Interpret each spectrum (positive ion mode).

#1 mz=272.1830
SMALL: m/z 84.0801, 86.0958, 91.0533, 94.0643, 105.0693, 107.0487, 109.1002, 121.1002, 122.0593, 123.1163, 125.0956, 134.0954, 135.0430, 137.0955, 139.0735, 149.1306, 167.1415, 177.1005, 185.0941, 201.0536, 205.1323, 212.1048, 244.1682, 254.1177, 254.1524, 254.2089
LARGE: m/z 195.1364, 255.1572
No annotation. RT 3.9 min.

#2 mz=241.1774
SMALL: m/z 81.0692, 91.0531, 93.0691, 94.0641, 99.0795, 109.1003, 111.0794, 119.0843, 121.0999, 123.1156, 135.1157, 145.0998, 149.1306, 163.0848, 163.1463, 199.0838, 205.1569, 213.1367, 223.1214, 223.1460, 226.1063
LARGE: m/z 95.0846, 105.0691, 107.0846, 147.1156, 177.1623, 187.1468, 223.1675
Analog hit: FA 18:2;O | [M+H]+ | delta -56.0626 | -C4H8. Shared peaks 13, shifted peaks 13. Formula C14H24O3, [M+H]+. Treat the relationship as a lead only. RT 3.9 min.

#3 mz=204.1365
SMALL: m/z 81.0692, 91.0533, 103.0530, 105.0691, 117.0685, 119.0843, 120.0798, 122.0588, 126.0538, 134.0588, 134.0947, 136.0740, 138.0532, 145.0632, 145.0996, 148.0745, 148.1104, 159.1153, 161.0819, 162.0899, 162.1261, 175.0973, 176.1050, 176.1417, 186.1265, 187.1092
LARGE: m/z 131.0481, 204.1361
Composition C13H18NO+; not identified further. Estimated probability 0.99. RT 3.7 min.

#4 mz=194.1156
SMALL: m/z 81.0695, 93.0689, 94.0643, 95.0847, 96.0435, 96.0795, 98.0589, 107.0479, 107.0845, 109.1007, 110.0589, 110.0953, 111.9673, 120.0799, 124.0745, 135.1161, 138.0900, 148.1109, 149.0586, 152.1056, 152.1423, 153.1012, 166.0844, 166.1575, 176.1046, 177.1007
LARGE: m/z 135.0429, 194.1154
Likely formula C11H15NO2 ([M+H]+, ion C11H16NO2+). Estimated probability 0.72. RT 3.9 min.

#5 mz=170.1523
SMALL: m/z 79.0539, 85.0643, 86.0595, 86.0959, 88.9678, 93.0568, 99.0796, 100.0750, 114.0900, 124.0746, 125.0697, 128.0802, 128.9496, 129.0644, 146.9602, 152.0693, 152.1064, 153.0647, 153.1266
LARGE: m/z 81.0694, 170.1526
Composition C10H20NO+; not identified further. Estimated probability 0.99. RT 3.7 min.

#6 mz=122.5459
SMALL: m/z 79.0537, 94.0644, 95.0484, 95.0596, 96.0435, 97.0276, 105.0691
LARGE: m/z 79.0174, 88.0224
Unknown. RT 4.0 min.

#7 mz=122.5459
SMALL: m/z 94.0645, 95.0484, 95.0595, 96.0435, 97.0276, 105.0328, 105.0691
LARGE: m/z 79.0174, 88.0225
No confident match or formula. RT 4.1 min.

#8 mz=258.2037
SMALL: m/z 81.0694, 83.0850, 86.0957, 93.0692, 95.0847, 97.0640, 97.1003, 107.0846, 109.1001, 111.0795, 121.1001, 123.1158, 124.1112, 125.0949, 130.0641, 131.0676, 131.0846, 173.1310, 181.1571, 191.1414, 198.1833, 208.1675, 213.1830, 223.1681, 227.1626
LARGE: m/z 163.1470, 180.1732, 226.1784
Composition C14H28NO3+; not identified further. Class: Fatty Acyls. Estimated probability 1.00. RT 4.1 min.

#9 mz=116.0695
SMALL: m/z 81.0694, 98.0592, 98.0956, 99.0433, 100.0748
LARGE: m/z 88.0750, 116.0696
Composition C5H10NO2+; not identified further. Estimated probability 1.00. RT 3.9 min.

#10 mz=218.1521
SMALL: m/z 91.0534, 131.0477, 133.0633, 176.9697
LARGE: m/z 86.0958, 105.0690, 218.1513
Composition C14H20NO+; not identified further. Estimated probability 0.99. RT 4.2 min.

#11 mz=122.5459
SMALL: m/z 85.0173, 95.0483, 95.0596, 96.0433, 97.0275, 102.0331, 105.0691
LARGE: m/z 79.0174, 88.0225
Unassigned. RT 4.2 min.

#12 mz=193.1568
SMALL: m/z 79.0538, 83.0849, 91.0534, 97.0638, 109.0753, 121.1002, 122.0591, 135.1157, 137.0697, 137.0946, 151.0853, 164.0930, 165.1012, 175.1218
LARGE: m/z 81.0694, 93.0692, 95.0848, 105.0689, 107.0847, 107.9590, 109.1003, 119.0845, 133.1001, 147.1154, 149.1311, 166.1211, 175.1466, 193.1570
Composition C13H21O+; not identified further. Possibly formed in the source. Estimated probability 1.00. RT 3.8 min.

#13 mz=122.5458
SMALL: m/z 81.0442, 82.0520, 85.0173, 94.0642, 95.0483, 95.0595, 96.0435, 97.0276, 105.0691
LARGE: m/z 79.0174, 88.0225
Unknown. RT 3.8 min.

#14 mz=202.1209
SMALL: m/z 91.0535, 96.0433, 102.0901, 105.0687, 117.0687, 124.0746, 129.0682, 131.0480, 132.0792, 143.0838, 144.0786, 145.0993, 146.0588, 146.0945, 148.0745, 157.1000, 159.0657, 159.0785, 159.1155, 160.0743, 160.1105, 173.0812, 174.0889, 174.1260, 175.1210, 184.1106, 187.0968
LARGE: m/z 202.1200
Composition C13H16NO+; not identified further. Estimated probability 0.99. RT 3.6 min.

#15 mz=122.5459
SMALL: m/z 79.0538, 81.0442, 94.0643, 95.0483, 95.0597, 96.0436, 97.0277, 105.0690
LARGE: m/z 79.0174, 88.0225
No confident match or formula. RT 3.9 min.

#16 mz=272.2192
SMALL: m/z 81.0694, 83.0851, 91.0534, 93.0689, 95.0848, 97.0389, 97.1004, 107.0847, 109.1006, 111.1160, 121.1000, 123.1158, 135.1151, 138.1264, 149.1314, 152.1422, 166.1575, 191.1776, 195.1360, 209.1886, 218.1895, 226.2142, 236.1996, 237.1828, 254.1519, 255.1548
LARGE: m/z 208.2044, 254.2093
Likely formula C15H29NO3 ([M+H]+, ion C15H30NO3+). Estimated probability 0.98. RT 4.0 min.
Structure candidates for C15H29NO3 [M+H]+, most likely first: 15-amino-15-oxopentadecanoic acid, NC(=O)CCCCCCCCCCCCCC(=O)O (in silico) (0.16); none of these (0.84)

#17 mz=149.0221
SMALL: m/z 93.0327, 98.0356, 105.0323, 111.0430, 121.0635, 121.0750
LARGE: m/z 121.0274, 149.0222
Composition C8H5O3+; not identified further. Estimated probability 0.99. RT 3.6 min.

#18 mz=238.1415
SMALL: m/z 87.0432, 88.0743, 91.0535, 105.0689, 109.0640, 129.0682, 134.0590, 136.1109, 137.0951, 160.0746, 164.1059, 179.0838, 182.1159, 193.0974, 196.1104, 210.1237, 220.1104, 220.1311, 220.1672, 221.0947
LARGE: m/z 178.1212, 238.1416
Likely formula C13H19NO3 ([M+H]+, ion C13H20NO3+). Estimated probability 0.73. RT 3.8 min.

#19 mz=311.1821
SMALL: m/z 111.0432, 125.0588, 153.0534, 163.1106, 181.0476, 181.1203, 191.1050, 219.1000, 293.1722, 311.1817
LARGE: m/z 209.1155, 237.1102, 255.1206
Ion formula probably C17H27O5+. Estimated probability 0.83. RT 4.2 min.

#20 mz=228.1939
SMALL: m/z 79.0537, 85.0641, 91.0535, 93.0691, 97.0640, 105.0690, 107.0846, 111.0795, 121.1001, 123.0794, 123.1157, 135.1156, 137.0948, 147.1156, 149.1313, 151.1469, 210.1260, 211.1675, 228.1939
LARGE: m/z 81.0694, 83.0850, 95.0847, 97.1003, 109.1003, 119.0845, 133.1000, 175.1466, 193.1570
Composition C13H26NO2+; not identified further. Class: Fatty Acyls. Estimated probability 1.00. RT 3.7 min.

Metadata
Organism or sample type: Homo sapiens
Acquired on: Q Exactive
Study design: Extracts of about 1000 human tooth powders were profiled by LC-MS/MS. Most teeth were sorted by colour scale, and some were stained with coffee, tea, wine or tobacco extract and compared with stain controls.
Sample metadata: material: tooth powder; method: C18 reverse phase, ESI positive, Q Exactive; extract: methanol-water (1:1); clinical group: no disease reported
Study: phase2 1000 teeth
Repository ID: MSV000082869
